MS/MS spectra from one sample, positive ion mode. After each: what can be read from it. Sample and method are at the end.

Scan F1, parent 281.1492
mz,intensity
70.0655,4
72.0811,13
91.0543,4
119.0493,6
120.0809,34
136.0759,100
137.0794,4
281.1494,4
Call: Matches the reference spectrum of Tyrosyl-Valine. Formula C14H20N2O4, ion [M+H]+, structure CC(C)C(NC(=O)C(N)Cc1ccc(O)cc1)C(=O)O. No standard was run, so an isomer is possible. RT = 0.5 min.
Annotated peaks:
- 281.1494 C14H21N2O4+ precursor
- 136.0759 C8H10NO+ tyrosine immonium
- 119.0493 C8H7O+
- 91.0543 C7H7+ benzyl/tropylium
- 72.0811 C4H10N+ valine immonium
- 70.0655 C4H8N+

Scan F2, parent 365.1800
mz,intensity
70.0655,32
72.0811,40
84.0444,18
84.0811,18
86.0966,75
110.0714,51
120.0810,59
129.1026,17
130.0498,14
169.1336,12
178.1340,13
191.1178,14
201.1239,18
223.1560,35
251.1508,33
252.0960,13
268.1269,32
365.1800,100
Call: Likely formula C15H26N4O5 ([M+Na]+, ion C15H26N4NaO5+). This ion alone may not settle the call. (p = 0.90). RT = 0.7 min.
Annotated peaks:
- 365.1800 C15H26N4NaO5+ precursor
- 268.1269 C10H19N3NaO4+ loss of C5H7NO
- 252.0960 C9H15N3NaO4+
- 251.1508 C12H19N4O2+
- 223.1560 C11H19N4O+
- 201.1239 C9H17N2O3+
- 191.1178 C11H15N2O+
- 178.1340 C10H16N3+
- 169.1336 C9H17N2O+
- 130.0498 C5H8NO3+
- 120.0810 C8H10N+
- 110.0714 C5H8N3+
- 86.0966 C5H12N+
- 84.0811 C5H10N+
- 84.0444 C4H6NO+
- 72.0811 C4H10N+
- 70.0655 C4H8N+

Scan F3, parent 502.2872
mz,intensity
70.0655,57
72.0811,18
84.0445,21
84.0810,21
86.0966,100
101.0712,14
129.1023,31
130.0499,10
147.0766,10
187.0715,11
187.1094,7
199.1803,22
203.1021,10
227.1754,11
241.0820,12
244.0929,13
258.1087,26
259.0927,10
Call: The ion is C22H40N5O8+. This ion alone may not settle the call. (p = 0.91). RT = 1.2 min.
Annotated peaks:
- 259.0927 C10H15N2O6+
- 258.1087 C10H16N3O5+
- 244.0929 C9H14N3O5+
- 241.0820 C10H13N2O5+
- 227.1754 C12H23N2O2+
- 203.1021 C8H15N2O4+
- 199.1803 C11H23N2O+
- 187.0715 C7H11N2O4+
- 147.0766 C5H11N2O3+
- 130.0499 C5H8NO3+
- 101.0712 C4H9N2O+
- 86.0966 C5H12N+
- 84.0810 C5H10N+
- 84.0445 C4H6NO+
- 72.0811 C4H10N+
- 70.0655 C4H8N+

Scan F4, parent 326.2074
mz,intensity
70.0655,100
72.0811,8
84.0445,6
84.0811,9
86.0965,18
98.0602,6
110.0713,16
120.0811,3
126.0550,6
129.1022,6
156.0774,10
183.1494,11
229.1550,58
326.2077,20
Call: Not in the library, but it fragments like diprotin A (CCC(C)C(N)C(=O)N1CCCC1C(=O)NC(C(=O)O)C(C)CC) offset by -16.0313 = -CH4. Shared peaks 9, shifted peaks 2. Formula C16H27N3O4, [M+H]+. Treat the relationship as a lead only. RT = 1.3 min.
Annotated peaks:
- 326.2077 C16H28N3O4+ precursor
- 229.1550 C11H21N2O3+ loss of C5H7NO
- 183.1494 C10H19N2O+
- 126.0550 C6H8NO2+
- 98.0602 C5H8NO+
- 86.0965 C5H12N+
- 84.0811 C5H10N+
- 84.0445 C4H6NO+
- 72.0811 C4H10N+
- 70.0655 C4H8N+

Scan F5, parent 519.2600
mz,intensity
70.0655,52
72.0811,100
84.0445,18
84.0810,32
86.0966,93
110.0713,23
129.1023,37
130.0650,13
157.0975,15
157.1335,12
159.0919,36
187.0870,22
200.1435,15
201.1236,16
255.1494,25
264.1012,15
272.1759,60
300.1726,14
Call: The ion is C21H39N6O7S+. This ion alone may not settle the call. (p = 0.90). RT = 2.3 min.
Annotated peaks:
- 272.1759 C16H22N3O+
- 264.1012 C9H18N3O4S+
- 201.1236 C9H17N2O3+
- 200.1435 C14H18N+
- 187.0870 C11H11N2O+
- 159.0919 C10H11N2+
- 157.1335 C8H17N2O+
- 157.0975 C7H13N2O2+
- 130.0650 C9H8N+
- 110.0713 C5H8N3+
- 86.0966 C5H12N+
- 84.0810 C5H10N+
- 84.0445 C4H6NO+
- 72.0811 C4H10N+
- 70.0655 C4H8N+

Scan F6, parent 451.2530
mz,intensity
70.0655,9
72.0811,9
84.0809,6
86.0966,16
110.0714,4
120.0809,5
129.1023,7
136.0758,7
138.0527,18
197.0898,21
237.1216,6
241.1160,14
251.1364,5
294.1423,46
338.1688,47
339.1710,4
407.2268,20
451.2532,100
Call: Likely formula C20H36N4O6 ([M+Na]+, ion C20H36N4NaO6+). (p = 0.97). RT = 2.4 min.
Possible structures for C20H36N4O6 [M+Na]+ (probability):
- 0.06 CCC(C)C(NC(=O)C1CCCN1C(=O)C(NC(=O)C(N)C(C)O)C(C)C)C(=O)O (in silico)
- 0.06 CC(C)CC(NC(=O)C1CCCN1C(=O)C(NC(=O)C(N)C(C)O)C(C)C)C(=O)O (in silico)
- 0.88 not listed
Annotated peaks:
- 451.2532 C20H36N4NaO6+ precursor
- 407.2268 C18H32N4NaO5+ loss of C2H4O
- 338.1688 C14H25N3NaO5+
- 294.1423 C12H21N3NaO4+
- 251.1364 C11H20N2NaO3+
- 241.1160 C9H18N2NaO4+
- 237.1216 C10H18N2NaO3+
- 197.0898 C7H14N2NaO3+
- 138.0527 C5H9NNaO2+
- 136.0758 C8H10NO+
- 120.0809 C8H10N+
- 110.0714 C5H8N3+
- 86.0966 C5H12N+
- 84.0809 C5H10N+
- 72.0811 C4H10N+
- 70.0655 C4H8N+

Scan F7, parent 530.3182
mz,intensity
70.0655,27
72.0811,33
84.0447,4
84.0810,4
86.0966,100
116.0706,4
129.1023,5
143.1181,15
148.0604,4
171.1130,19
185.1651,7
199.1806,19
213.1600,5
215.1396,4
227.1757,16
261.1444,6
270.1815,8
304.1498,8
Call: Likely formula C24H43N5O8 ([M+H]+, ion C24H44N5O8+). (p = 0.97). RT = 2.7 min.
Annotated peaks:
- 304.1498 C12H22N3O6+
- 270.1815 C13H24N3O3+
- 261.1444 C11H21N2O5+
- 227.1757 C12H23N2O2+
- 215.1396 C10H19N2O3+
- 213.1600 C11H21N2O2+
- 199.1806 C11H23N2O+
- 185.1651 C10H21N2O+
- 171.1130 C8H15N2O2+
- 143.1181 C7H15N2O+
- 86.0966 C5H12N+
- 84.0810 C5H10N+
- 72.0811 C4H10N+
- 70.0655 C4H8N+

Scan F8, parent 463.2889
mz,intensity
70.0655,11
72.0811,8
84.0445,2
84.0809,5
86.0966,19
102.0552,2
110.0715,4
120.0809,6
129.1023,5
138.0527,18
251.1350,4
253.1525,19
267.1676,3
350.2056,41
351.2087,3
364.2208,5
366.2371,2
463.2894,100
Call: Likely formula C22H40N4O5 ([M+Na]+, ion C22H40N4NaO5+). (p = 0.94). RT = 3.0 min.
Annotated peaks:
- 463.2894 C22H40N4NaO5+ precursor
- 366.2371 C17H33N3NaO4+ loss of C5H7NO
- 364.2208 C17H31N3NaO4+ loss of C5H9NO
- 350.2056 C16H29N3NaO4+
- 267.1676 C12H24N2NaO3+
- 253.1525 C11H22N2NaO3+
- 251.1350 C8H19N4O5+
- 138.0527 C5H9NNaO2+
- 120.0809 C8H10N+
- 110.0715 C5H8N3+
- 102.0552 C4H8NO2+
- 86.0966 C5H12N+
- 84.0809 C5H10N+
- 84.0445 C4H6NO+
- 72.0811 C4H10N+
- 70.0655 C4H8N+

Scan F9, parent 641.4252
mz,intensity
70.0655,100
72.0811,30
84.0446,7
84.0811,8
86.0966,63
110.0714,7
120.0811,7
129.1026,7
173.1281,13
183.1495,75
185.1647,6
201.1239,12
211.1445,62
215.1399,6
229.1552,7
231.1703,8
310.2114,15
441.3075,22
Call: Likely formula C31H56N6O8 ([M+H]+, ion C31H57N6O8+). (p = 0.97). RT = 3.6 min.
Annotated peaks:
- 441.3075 C22H41N4O5+
- 310.2114 C14H26N6O2+•
- 231.1703 C11H23N2O3+
- 229.1552 C11H21N2O3+
- 215.1399 C10H19N2O3+
- 211.1445 C11H19N2O2+
- 201.1239 C9H17N2O3+
- 185.1647 C10H21N2O+
- 183.1495 C10H19N2O+
- 173.1281 C8H17N2O2+
- 120.0811 C8H10N+
- 110.0714 C5H8N3+
- 86.0966 C5H12N+
- 84.0811 C5H10N+
- 84.0446 C4H6NO+
- 72.0811 C4H10N+
- 70.0655 C4H8N+

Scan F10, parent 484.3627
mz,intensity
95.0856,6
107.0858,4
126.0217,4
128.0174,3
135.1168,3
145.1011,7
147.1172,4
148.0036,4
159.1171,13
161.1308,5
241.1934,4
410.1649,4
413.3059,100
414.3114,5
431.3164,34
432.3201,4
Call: [M+NH4]+ of C27H46O6: CC(CCCC(CO)C(=O)O)C1CCC2C3C(O)CC4CC(O)CCC4(C)C3CC(O)C12C, or an isomer much like it. Class: Steroids and steroid derivatives. (p = 0.92). RT = 5.0 min.
Possible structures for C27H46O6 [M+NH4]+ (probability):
- 0.24 CC(CCC(O)C(C)C(=O)O)C1CCC2C3C(O)CC4CC(O)CCC4(C)C3CC(O)C12C
- 0.13 CC(CCCC(CO)C(=O)O)C1CCC2C3C(O)CC4CC(O)CCC4(C)C3CC(O)C12C
- 0.04 CC(CC(O)CC(C)C1CCC2C3C(O)CC4CC(O)CCC4(C)C3CC(O)C12C)C(=O)O
- 0.03 CC(CCCC(C)C1CCC2C3C(O)CC4CC(O)C(O)CC4(C)C3CC(O)C12C)C(=O)O
- 0.56 not listed
Annotated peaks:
- 431.3164 C27H43O4+ loss of 2 H2O + NH3
- 413.3059 C27H41O3+ loss of H9NO3
- 159.1171 C12H15+
- 147.1172 C11H15+
- 145.1011 C11H13+
- 107.0858 C8H11+
- 95.0856 C7H11+

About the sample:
Species: Mus musculus
Mass spectrometer: Q Exactive
Study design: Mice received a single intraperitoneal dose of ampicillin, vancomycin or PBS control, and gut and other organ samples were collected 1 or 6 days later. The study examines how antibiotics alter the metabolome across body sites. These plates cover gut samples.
Run details: extract: methanol-water (1:1); material: duodenum; method: reverse phase C18, positive ESI, Q Exactive
Title: ABX 3D Mouse Plates 1-16
